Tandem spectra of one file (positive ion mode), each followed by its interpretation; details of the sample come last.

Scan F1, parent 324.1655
m/z 324.167(1000) C13H26NO8+ precursor, 292.139(806) C12H22NO7+ (loss of CH4O), 130.086(559) C6H12NO2+, 306.154(454) C13H24NO7+ (loss of H2O), 121.028(215) C7H5O2+, 274.127(212) C12H20NO6+ (loss of CH6O2), 181.049(189), 87.044(186) C4H7O2+, 98.060(155) C5H8NO+, 126.055(143) C6H8NO2+, 144.101(124) C7H14NO2+, 88.076(114) C4H10NO+, 146.081(107) C6H12NO3+, 125.059(103) C7H9O2+, 160.097(99) C7H14NO3+, 288.108(97), 204.123(92) C9H18NO4+, 260.113(87) C11H18NO6+ (loss of C2H8O2), 84.044(84) C4H6NO+, 111.044(83) C6H7O2+, 288.145(80) C13H22NO6+ (loss of 2 H2O), 172.097(74) C8H14NO3+, 169.049(72) C8H9O4+, 213.076(71) C10H13O5+, 143.070(69) C7H11O3+, 85.029(69) C4H5O2+, 126.091(66) C7H12NO+, 131.070(66) C6H11O3+, 116.070(66) C5H10NO2+, 256.118(65) C12H18NO5+ (loss of CH8O3), 97.028(58) C5H5O2+, 167.070(58) C9H11O3+, 227.091(56) C11H15O5+ (loss of C2H11NO3), 139.039(55) C7H7O3+, 86.060(54) C4H8NO+, 211.060(53) C10H11O5+
What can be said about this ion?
Composition C13H26NO8+; not identified further. Class: Organooxygen compounds. It comes off at 53 s.

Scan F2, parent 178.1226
m/z 178.122(1000) C11H16NO+ precursor, 133.065(456) C9H9O+ (loss of C2H7N), 119.049(224) C8H7O+ (loss of C3H9N), 85.028(204), 146.081(167), 105.070(128) C8H9+ (loss of C3H7NO), 104.071(122), 80.050(107) C5H6N+ (loss of C6H10O), 84.045(101) C4H6NO+ (loss of C7H10), 151.075(72), 87.044(70), 91.054(68) C7H7+ (loss of C4H9NO), 105.033(66) C7H5O+ (loss of C4H11N), 83.049(54) C5H7O+ (loss of C6H9N), 86.060(53) C4H8NO+ (loss of C7H8), 150.027(47), 160.097(47), 128.070(44), 135.080(44) C9H11O+ (loss of C2H5N), 101.060(41), 99.044(36), 113.964(33), 131.974(32), 100.075(31) C5H10NO+ (loss of C6H6), 172.953(31), 88.021(31), 129.954(29), 143.070(26), 129.054(25), 111.044(22), 165.054(21), 114.055(21), 85.065(20) C5H9O+ (loss of C6H7N), 118.050(20), 83.085(19) C6H11+ (loss of C5H5NO), 147.965(19)
Identity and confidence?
Composition C11H16NO+; not identified further. It comes off at 53 s.

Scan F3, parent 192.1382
m/z 119.049(1000) C8H7O+ (loss of C4H11N), 192.138(592) C12H18NO+ precursor, 165.055(238), 147.044(87), 100.076(49) C5H10NO+ (loss of C7H8), 149.060(48), 91.054(37), 109.065(23)
Identity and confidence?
Composition C12H18NO+; not identified further. Class: Benzene and substituted derivatives. It comes off at 54 s.

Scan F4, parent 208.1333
m/z 151.075(1000) C9H11O2+ (loss of C3H7N), 208.133(833) C12H18NO2+ precursor, 105.070(335) C8H9+, 133.065(293) C9H9O+ (loss of C3H9NO), 163.075(137) C10H11O2+ (loss of C2H7N), 91.054(78) C7H7+, 99.044(56) C5H7O2+, 79.054(52) C6H7+, 84.960(49), 181.086(30), 173.081(30), 165.091(27), 149.059(25), 135.080(24), 103.054(23), 123.081(21), 97.029(18), 85.029(17), 95.049(16), 113.060(15), 141.055(15), 190.086(14), 159.065(13), 111.044(12), 190.123(12), 163.039(12), 143.997(11), 127.039(11), 125.986(11), 140.070(10)
Annotation?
Composition C12H18NO2+; not identified further. It comes off at 56 s.

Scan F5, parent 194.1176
m/z 194.118(1000) C11H16NO2+ precursor, 149.060(992) C9H9O2+ (loss of C2H7N), 121.065(721) C8H9O+ (loss of C3H7NO), 167.070(175), 135.044(127) C8H7O2+ (loss of C3H9N), 151.075(52) C9H11O2+ (loss of C2H5N), 107.049(47) C7H7O+ (loss of C4H9NO), 127.039(36), 99.044(34), 91.054(29), 95.049(25), 85.028(21), 120.052(21), 93.070(17), 103.054(15), 129.055(14), 159.065(12), 176.107(10)
Which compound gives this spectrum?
Composition C11H16NO2+; not identified further. It comes off at 57 s.

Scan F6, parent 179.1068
m/z 179.106(1000) C11H15O2+ precursor, 161.096(364) C11H13O+ (loss of H2O), 136.088(86) C9H12O+•, 80.051(49), 81.054(43), 87.044(33) C4H7O2+ (loss of C7H8), 133.101(22) C10H13+ (loss of CH2O2), 99.044(19) C5H7O2+ (loss of C6H8), 122.073(18), 170.107(18), 137.096(16) C9H13O+ (loss of C2H2O), 97.029(15) C5H5O2+ (loss of C6H10), 85.029(14), 109.076(14), 119.086(13), 121.065(12), 155.975(11), 81.046(9), 95.086(9), 101.061(9), 161.060(9), 105.071(9), 135.081(8), 162.091(8), 91.055(7), 75.045(7), 137.071(6), 129.055(6), 79.055(5), 143.086(5)
Annotation?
Ion C11H15O2+, likely [M+H]+ of C11H14O2; structure open. It comes off at 57 s.

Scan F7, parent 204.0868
m/z 126.055(1000) C6H8NO2+ (loss of C2H6O3), 138.055(933) C7H8NO2+ (loss of CH6O3), 84.044(585) C4H6NO+, 144.065(431) C6H10NO3+ (loss of C2H4O2), 168.065(203) C8H10NO3+ (loss of 2 H2O), 186.076(197) C8H12NO4+ (loss of H2O), 204.085(185) C8H14NO5+ precursor, 98.060(183) C5H8NO+, 187.087(182), 128.107(128), 83.049(127) C5H7O+, 96.044(122) C5H6NO+, 154.050(121) C7H8NO3+ (loss of CH6O2), 99.044(114) C5H7O2+, 111.044(112) C6H7O2+ (loss of C2H7NO3), 127.039(99) C6H7O3+ (loss of C2H7NO2), 162.076(87) C6H12NO4+ (loss of C2H2O), 97.028(84) C5H5O2+, 85.028(67) C4H5O2+, 104.034(63) C3H6NO3+, 113.023(63) C5H5O3+ (loss of C3H9NO2), 116.070(62) C5H10NO2+ (loss of C3H4O3), 172.097(60), 140.071(60) C7H10NO2+ (loss of CH2O2 + H2O), 114.055(59) C5H8NO2+ (loss of C3H6O3), 87.044(59) C4H7O2+, 109.028(51) C6H5O2+ (loss of C2H9NO3), 142.050(51) C6H8NO3+ (loss of C2H6O2), 100.076(48) C5H10NO+, 97.065(47) C6H9O+, 144.102(47), 142.086(44) C7H12NO2+ (loss of CH2O3), 172.060(40) C7H10NO4+ (loss of CH4O), 169.086(39), 158.081(39), 118.086(37)
What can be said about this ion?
Composition C8H14NO5+; not identified further. Possibly formed in the source. It comes off at 58 s.

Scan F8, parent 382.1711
m/z 138.055(1000) C7H8NO2+, 144.066(954) C6H10NO3+, 186.076(929) C8H12NO4+, 204.087(741) C8H14NO5+, 126.055(651) C6H8NO2+, 168.066(315) C8H10NO3+, 96.044(182) C5H6NO+, 98.060(179) C5H8NO+, 339.166(125), 84.045(125) C4H6NO+, 270.097(84) C12H16NO6+, 97.028(84) C5H5O2+, 127.039(77) C6H7O3+, 365.141(76), 111.044(72) C6H7O2+, 108.044(64) C6H6NO+, 290.124(63) C12H20NO7+ (loss of C3H8O3), 332.135(60), 365.096(59), 192.065(50) C10H10NO3+, 210.076(49) C10H12NO4+, 364.109(49), 109.029(47) C6H5O2+, 99.044(46) C5H7O2+, 364.153(39), 95.049(34), 88.076(33), 112.076(32), 346.139(32), 83.049(30), 319.091(27), 100.076(26), 325.125(26), 116.071(25), 160.097(25), 156.102(24)
Identity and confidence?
Ion C15H28NO10+, likely [M+H]+ of C15H27NO10; structure open. Class: Organooxygen compounds. It comes off at 65 s.

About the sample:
Source given for the study: environmental samples
Mass spectrometer: Q Exactive
Preparation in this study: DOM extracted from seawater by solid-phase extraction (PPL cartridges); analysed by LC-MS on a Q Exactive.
Extract: solid-phase extraction (PPL)
Method: Q Exactive LC-MS
Material: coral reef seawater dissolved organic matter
Setting: coral reef
Data set: DOM - Curacao Coral Reef
Accession: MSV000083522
